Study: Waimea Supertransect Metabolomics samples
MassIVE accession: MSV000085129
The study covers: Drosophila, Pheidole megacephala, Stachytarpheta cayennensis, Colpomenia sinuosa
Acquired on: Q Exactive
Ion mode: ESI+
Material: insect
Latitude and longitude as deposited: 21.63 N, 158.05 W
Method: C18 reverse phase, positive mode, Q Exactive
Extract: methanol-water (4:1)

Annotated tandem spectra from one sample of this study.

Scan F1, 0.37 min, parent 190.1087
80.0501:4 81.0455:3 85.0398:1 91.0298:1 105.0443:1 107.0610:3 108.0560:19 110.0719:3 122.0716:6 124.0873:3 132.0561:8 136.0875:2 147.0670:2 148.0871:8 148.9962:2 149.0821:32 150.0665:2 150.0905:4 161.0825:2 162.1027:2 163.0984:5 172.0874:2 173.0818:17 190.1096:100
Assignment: Ion formula C9H12N5+; adduct and structure open.
Annotated peaks: 80.0501 C5H6N+ (loss of C4H6N4); 81.0455 C4H5N2+ (loss of C5H7N3); 91.0298 C5H3N2+ (loss of C4H9N3); 107.0610 C6H7N2+ (loss of C3H5N3); 108.0560 C5H6N3+ (loss of C4H6N2); 110.0719 C5H8N3+ (loss of C4H4N2); 122.0716 C6H8N3+ (loss of C3H4N2); 124.0873 C6H10N3+ (loss of C3H2N2); 132.0561 C7H6N3+ (loss of C2H6N2); 136.0875 C7H10N3+ (loss of C2H2N2); 147.0670 C7H7N4+ (loss of C2H5N); 148.0871 C8H10N3+ (loss of CH2N2); 149.0821 C7H9N4+ (loss of C2H3N); 150.0905 C7H10N4+•; 161.0825 C8H9N4+ (loss of CH3N); 163.0984 C8H11N4+ (loss of HCN); 190.1096 C9H12N5+ precursor

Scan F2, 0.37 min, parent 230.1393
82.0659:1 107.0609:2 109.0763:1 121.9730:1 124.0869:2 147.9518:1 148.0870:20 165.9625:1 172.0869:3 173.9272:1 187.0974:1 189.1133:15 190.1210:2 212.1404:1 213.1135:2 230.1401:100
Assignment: Ion formula C12H16N5+; adduct and structure open. Likely class: Diazines.
Annotated peaks: 82.0659 C5H8N+ (loss of C7H8N4); 107.0609 C6H7N2+ (loss of C6H9N3); 109.0763 C6H9N2+ (loss of C6H7N3); 124.0869 C6H10N3+ (loss of C6H6N2); 148.0870 C8H10N3+ (loss of C4H6N2); 172.0869 C10H10N3+ (loss of C2H6N2); 213.1135 C12H13N4+ (loss of NH3); 230.1401 C12H16N5+ precursor

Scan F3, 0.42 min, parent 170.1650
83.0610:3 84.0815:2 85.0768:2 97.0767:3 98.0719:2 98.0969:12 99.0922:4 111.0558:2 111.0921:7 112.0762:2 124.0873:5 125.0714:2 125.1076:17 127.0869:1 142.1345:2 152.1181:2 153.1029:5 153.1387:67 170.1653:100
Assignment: Ion formula C9H20N3+; adduct and structure open.
Annotated peaks: 83.0610 C4H7N2+ (loss of C5H13N); 98.0969 C6H12N+ (loss of C3H8N2); 99.0922 C5H11N2+ (loss of C4H9N); 111.0921 C6H11N2+ (loss of C3H9N); 125.1076 C7H13N2+ (loss of C2H7N); 153.1387 C9H17N2+ (loss of NH3); 170.1653 C9H20N3+ precursor

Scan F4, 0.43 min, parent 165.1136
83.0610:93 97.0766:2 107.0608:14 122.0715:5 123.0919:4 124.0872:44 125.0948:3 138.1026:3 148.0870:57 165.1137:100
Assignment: Ion formula C8H13N4+; adduct and structure open.
Annotated peaks: 83.0610 C4H7N2+ (loss of C4H6N2); 107.0608 C6H7N2+ (loss of C2H6N2); 122.0715 C6H8N3+ (loss of C2H5N); 123.0919 C7H11N2+ (loss of CH2N2); 124.0872 C6H10N3+ (loss of C2H3N); 148.0870 C8H10N3+ (loss of NH3); 165.1137 C8H13N4+ precursor

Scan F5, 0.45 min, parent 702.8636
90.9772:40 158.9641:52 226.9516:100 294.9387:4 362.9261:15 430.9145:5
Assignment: Unknown.

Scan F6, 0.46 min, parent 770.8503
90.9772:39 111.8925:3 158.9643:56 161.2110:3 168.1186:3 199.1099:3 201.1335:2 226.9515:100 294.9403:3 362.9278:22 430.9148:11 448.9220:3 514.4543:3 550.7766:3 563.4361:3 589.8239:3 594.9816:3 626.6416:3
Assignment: Not annotated.

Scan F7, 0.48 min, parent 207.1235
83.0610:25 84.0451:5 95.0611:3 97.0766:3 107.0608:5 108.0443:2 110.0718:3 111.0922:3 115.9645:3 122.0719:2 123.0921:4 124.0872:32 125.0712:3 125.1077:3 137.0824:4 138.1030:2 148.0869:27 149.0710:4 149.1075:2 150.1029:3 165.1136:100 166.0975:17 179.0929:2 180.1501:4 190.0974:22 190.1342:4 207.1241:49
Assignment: C10H15N4O+; most likely C10H14N4O as [M+H]+. No structure assigned.
Annotated peaks: 83.0610 C4H7N2+ (loss of C6H8N2O); 84.0451 C4H6NO+ (loss of C6H9N3); 107.0608 C6H7N2+ (loss of C4H8N2O); 124.0872 C6H10N3+ (loss of C4H5NO); 137.0824 C6H9N4+ (loss of C4H6O); 148.0869 C8H10N3+ (loss of C2H5NO); 149.0710 C8H9N2O+ (loss of C2H6N2); 165.1136 C8H13N4+ (loss of C2H2O); 166.0975 C8H12N3O+ (loss of C2H3N); 190.0974 C10H12N3O+ (loss of NH3); 207.1241 C10H15N4O+ precursor

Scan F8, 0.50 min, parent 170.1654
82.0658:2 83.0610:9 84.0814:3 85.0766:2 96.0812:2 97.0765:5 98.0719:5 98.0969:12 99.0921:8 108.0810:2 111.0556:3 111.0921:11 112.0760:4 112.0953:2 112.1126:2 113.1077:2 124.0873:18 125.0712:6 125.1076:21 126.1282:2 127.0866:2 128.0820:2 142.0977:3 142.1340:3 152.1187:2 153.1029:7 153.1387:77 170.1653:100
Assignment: Ion formula C9H20N3+; adduct and structure open.
Annotated peaks: 83.0610 C4H7N2+ (loss of C5H13N); 84.0814 C5H10N+ (loss of C4H10N2); 97.0765 C5H9N2+ (loss of C4H11N); 98.0719 C4H8N3+ (loss of C5H12); 98.0969 C6H12N+ (loss of C3H8N2); 99.0921 C5H11N2+ (loss of C4H9N); 111.0921 C6H11N2+ (loss of C3H9N); 125.1076 C7H13N2+ (loss of C2H7N); 153.1387 C9H17N2+ (loss of NH3); 170.1653 C9H20N3+ precursor

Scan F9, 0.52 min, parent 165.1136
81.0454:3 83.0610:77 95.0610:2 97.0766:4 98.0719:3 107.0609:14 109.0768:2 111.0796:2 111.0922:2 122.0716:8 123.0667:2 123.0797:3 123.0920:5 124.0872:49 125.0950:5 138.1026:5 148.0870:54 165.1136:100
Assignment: Ion formula C8H13N4+; adduct and structure open.
Annotated peaks: 81.0454 C4H5N2+ (loss of C4H8N2); 83.0610 C4H7N2+ (loss of C4H6N2); 97.0766 C5H9N2+ (loss of C3H4N2); 107.0609 C6H7N2+ (loss of C2H6N2); 122.0716 C6H8N3+ (loss of C2H5N); 123.0920 C7H11N2+ (loss of CH2N2); 124.0872 C6H10N3+ (loss of C2H3N); 138.1026 C7H12N3+ (loss of HCN); 148.0870 C8H10N3+ (loss of NH3); 165.1136 C8H13N4+ precursor

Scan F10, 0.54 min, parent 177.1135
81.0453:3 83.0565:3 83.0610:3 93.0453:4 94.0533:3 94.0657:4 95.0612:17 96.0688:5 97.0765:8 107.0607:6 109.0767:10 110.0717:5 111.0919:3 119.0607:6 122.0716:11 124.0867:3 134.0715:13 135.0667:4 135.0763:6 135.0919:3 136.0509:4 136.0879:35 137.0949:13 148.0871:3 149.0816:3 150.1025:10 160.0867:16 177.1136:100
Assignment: Ion formula C9H13N4+; adduct and structure open.
Annotated peaks: 81.0453 C4H5N2+ (loss of C5H8N2); 83.0610 C4H7N2+ (loss of C5H6N2); 93.0453 C5H5N2+ (loss of C4H8N2); 94.0657 C6H8N+ (loss of C3H5N3); 95.0612 C5H7N2+ (loss of C4H6N2); 97.0765 C5H9N2+ (loss of C4H4N2); 107.0607 C6H7N2+ (loss of C3H6N2); 109.0767 C6H9N2+ (loss of C3H4N2); 110.0717 C5H8N3+ (loss of C4H5N); 111.0919 C6H11N2+ (loss of C3H2N2); 119.0607 C7H7N2+ (loss of C2H6N2); 122.0716 C6H8N3+ (loss of C3H5N); 124.0867 C6H10N3+ (loss of C3H3N); 134.0715 C7H8N3+ (loss of C2H5N); 135.0667 C6H7N4+ (loss of C3H6); 135.0919 C8H11N2+ (loss of CH2N2); 136.0879 C7H10N3+ (loss of C2H3N); 137.0949 C7H11N3+•; 148.0871 C8H10N3+ (loss of CH3N); 150.1025 C8H12N3+ (loss of HCN); 160.0867 C9H10N3+ (loss of NH3); 177.1136 C9H13N4+ precursor

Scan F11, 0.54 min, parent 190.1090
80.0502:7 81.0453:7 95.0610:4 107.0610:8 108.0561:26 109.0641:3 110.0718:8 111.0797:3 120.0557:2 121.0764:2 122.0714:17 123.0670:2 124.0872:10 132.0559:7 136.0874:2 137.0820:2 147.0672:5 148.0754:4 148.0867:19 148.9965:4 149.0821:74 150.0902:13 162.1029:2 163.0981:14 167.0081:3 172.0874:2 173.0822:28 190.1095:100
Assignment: Ion formula C9H12N5+; adduct and structure open.
Annotated peaks: 80.0502 C5H6N+ (loss of C4H6N4); 81.0453 C4H5N2+ (loss of C5H7N3); 95.0610 C5H7N2+ (loss of C4H5N3); 107.0610 C6H7N2+ (loss of C3H5N3); 108.0561 C5H6N3+ (loss of C4H6N2); 110.0718 C5H8N3+ (loss of C4H4N2); 122.0714 C6H8N3+ (loss of C3H4N2); 124.0872 C6H10N3+ (loss of C3H2N2); 132.0559 C7H6N3+ (loss of C2H6N2); 147.0672 C7H7N4+ (loss of C2H5N); 148.0867 C8H10N3+ (loss of CH2N2); 149.0821 C7H9N4+ (loss of C2H3N); 150.0902 C7H10N4+•; 163.0981 C8H11N4+ (loss of HCN); 173.0822 C9H9N4+ (loss of NH3); 190.1095 C9H12N5+ precursor

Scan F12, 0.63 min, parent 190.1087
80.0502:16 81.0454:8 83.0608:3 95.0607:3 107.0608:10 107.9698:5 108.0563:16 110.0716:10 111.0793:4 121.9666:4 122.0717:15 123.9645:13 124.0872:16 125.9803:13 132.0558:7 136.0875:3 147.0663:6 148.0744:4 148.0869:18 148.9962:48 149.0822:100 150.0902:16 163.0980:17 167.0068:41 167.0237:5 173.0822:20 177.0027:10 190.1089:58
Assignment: Ion formula C9H12N5+; adduct and structure open.
Annotated peaks: 80.0502 C5H6N+ (loss of C4H6N4); 81.0454 C4H5N2+ (loss of C5H7N3); 107.0608 C6H7N2+ (loss of C3H5N3); 108.0563 C5H6N3+ (loss of C4H6N2); 110.0716 C5H8N3+ (loss of C4H4N2); 122.0717 C6H8N3+ (loss of C3H4N2); 124.0872 C6H10N3+ (loss of C3H2N2); 132.0558 C7H6N3+ (loss of C2H6N2); 147.0663 C7H7N4+ (loss of C2H5N); 148.0869 C8H10N3+ (loss of CH2N2); 149.0822 C7H9N4+ (loss of C2H3N); 150.0902 C7H10N4+•; 163.0980 C8H11N4+ (loss of HCN); 173.0822 C9H9N4+ (loss of NH3); 190.1089 C9H12N5+ precursor

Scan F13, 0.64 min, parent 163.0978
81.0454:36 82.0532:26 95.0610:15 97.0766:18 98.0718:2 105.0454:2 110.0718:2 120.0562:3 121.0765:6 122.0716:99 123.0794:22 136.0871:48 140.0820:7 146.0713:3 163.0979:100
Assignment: Ion formula C8H11N4+; adduct and structure open.
Annotated peaks: 81.0454 C4H5N2+ (loss of C4H6N2); 95.0610 C5H7N2+ (loss of C3H4N2); 97.0766 C5H9N2+ (loss of C3H2N2); 121.0765 C7H9N2+ (loss of CH2N2); 122.0716 C6H8N3+ (loss of C2H3N); 123.0794 C6H9N3+•; 136.0871 C7H10N3+ (loss of HCN); 163.0979 C8H11N4+ precursor

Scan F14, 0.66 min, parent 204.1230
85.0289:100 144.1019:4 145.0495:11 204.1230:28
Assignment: Ion formula C9H18NO4+; adduct and structure open. Likely class: Carboxylic acids and derivatives.
Annotated peaks: 85.0289 C4H5O2+ (loss of C5H13NO2); 145.0495 C6H9O4+ (loss of C3H9N); 204.1230 C9H18NO4+ precursor

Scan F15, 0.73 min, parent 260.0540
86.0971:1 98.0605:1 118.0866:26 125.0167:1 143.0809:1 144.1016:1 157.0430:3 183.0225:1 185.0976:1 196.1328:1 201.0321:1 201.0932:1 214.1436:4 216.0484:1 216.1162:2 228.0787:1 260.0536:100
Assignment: Not annotated.

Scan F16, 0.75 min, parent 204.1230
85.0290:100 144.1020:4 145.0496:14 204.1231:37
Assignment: Ion formula C9H18NO4+; adduct and structure open.
Annotated peaks: 85.0290 C4H5O2+ (loss of C5H13NO2); 145.0496 C6H9O4+ (loss of C3H9N); 204.1231 C9H18NO4+ precursor

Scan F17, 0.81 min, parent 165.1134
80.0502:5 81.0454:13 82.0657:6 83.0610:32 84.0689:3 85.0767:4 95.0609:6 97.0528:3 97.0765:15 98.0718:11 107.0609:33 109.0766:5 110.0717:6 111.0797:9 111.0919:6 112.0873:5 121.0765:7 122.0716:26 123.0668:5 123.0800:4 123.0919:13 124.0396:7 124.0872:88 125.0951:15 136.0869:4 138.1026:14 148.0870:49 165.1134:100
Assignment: Ion formula C8H13N4+; adduct and structure open.
Annotated peaks: 80.0502 C5H6N+ (loss of C3H7N3); 81.0454 C4H5N2+ (loss of C4H8N2); 82.0657 C5H8N+ (loss of C3H5N3); 83.0610 C4H7N2+ (loss of C4H6N2); 85.0767 C4H9N2+ (loss of C4H4N2); 95.0609 C5H7N2+ (loss of C3H6N2); 97.0765 C5H9N2+ (loss of C3H4N2); 98.0718 C4H8N3+ (loss of C4H5N); 107.0609 C6H7N2+ (loss of C2H6N2); 109.0766 C6H9N2+ (loss of C2H4N2); 110.0717 C5H8N3+ (loss of C3H5N); 111.0919 C6H11N2+ (loss of C2H2N2); 112.0873 C5H10N3+ (loss of C3H3N); 121.0765 C7H9N2+ (loss of CH4N2); 122.0716 C6H8N3+ (loss of C2H5N); 123.0668 C5H7N4+ (loss of C3H6); 123.0919 C7H11N2+ (loss of CH2N2); 124.0872 C6H10N3+ (loss of C2H3N); 136.0869 C7H10N3+ (loss of CH3N); 138.1026 C7H12N3+ (loss of HCN); 148.0870 C8H10N3+ (loss of NH3); 165.1134 C8H13N4+ precursor

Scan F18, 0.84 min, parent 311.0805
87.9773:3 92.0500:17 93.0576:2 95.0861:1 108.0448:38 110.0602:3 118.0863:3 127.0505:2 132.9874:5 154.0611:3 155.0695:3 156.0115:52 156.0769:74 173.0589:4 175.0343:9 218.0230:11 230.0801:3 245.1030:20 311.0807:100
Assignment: [M+H]+ of C12H14N4O4S: Sulfadimethoxine, COc1cc(NS(=O)(=O)c2ccc(N)cc2)nc(OC)n1, or an isomer much like it.
Candidates for C12H14N4O4S [M+H]+, with the chance of each: Sulfadimethoxine, COc1cc(NS(=O)(=O)c2ccc(N)cc2)nc(OC)n1: 0.39; sulphamoprine, COc1cc(OC)nc(NS(=O)(=O)c2ccc(N)cc2)n1: 0.09; Sulfadoxine, COc1ncnc(NS(=O)(=O)c2ccc(N)cc2)c1OC: 0.05; none of these: 0.47
Annotated peaks: 92.0500 C6H6N+; 108.0448 C6H6NO+; 156.0115 C6H6NO2S+ (loss of C6H9N3O2); 156.0769 C6H10N3O2+ (loss of C6H5NO2S); 218.0230 C6H8N3O4S+ (loss of C6H7N); 311.0807 C12H15N4O4S+ precursor

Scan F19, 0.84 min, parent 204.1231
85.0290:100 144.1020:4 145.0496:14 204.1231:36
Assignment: Ion formula C9H18NO4+; adduct and structure open. Likely class: Carboxylic acids and derivatives.
Annotated peaks: 85.0290 C4H5O2+ (loss of C5H13NO2); 145.0496 C6H9O4+ (loss of C3H9N); 204.1231 C9H18NO4+ precursor

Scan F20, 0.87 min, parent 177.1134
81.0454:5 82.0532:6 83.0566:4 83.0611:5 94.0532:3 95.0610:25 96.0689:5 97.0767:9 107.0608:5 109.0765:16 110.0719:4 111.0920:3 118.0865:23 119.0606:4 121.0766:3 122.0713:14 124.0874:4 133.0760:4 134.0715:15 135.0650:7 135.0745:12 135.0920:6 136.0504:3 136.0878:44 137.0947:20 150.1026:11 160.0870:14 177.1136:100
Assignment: Ion formula C9H13N4+; adduct and structure open.
Annotated peaks: 81.0454 C4H5N2+ (loss of C5H8N2); 83.0611 C4H7N2+ (loss of C5H6N2); 95.0610 C5H7N2+ (loss of C4H6N2); 97.0767 C5H9N2+ (loss of C4H4N2); 107.0608 C6H7N2+ (loss of C3H6N2); 109.0765 C6H9N2+ (loss of C3H4N2); 110.0719 C5H8N3+ (loss of C4H5N); 111.0920 C6H11N2+ (loss of C3H2N2); 119.0606 C7H7N2+ (loss of C2H6N2); 121.0766 C7H9N2+ (loss of C2H4N2); 122.0713 C6H8N3+ (loss of C3H5N); 124.0874 C6H10N3+ (loss of C3H3N); 133.0760 C8H9N2+ (loss of CH4N2); 134.0715 C7H8N3+ (loss of C2H5N); 135.0920 C8H11N2+ (loss of CH2N2); 136.0878 C7H10N3+ (loss of C2H3N); 137.0947 C7H11N3+•; 150.1026 C8H12N3+ (loss of HCN); 160.0870 C9H10N3+ (loss of NH3); 177.1136 C9H13N4+ precursor

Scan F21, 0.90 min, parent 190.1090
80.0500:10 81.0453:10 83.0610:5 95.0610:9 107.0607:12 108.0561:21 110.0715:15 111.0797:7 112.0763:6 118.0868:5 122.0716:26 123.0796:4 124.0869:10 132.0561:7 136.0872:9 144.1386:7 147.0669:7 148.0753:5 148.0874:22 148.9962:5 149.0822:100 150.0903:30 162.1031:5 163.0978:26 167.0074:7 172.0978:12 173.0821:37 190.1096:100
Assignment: Ion formula C9H12N5+; adduct and structure open.
Annotated peaks: 80.0500 C5H6N+ (loss of C4H6N4); 81.0453 C4H5N2+ (loss of C5H7N3); 83.0610 C4H7N2+ (loss of C5H5N3); 95.0610 C5H7N2+ (loss of C4H5N3); 107.0607 C6H7N2+ (loss of C3H5N3); 108.0561 C5H6N3+ (loss of C4H6N2); 110.0715 C5H8N3+ (loss of C4H4N2); 122.0716 C6H8N3+ (loss of C3H4N2); 124.0869 C6H10N3+ (loss of C3H2N2); 132.0561 C7H6N3+ (loss of C2H6N2); 136.0872 C7H10N3+ (loss of C2H2N2); 147.0669 C7H7N4+ (loss of C2H5N); 148.0874 C8H10N3+ (loss of CH2N2); 149.0822 C7H9N4+ (loss of C2H3N); 150.0903 C7H10N4+•; 163.0978 C8H11N4+ (loss of HCN); 173.0821 C9H9N4+ (loss of NH3); 190.1096 C9H12N5+ precursor

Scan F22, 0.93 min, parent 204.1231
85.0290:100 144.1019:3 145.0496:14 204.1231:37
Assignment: Ion formula C9H18NO4+; adduct and structure open.
Annotated peaks: 85.0290 C4H5O2+ (loss of C5H13NO2); 145.0496 C6H9O4+ (loss of C3H9N); 204.1231 C9H18NO4+ precursor
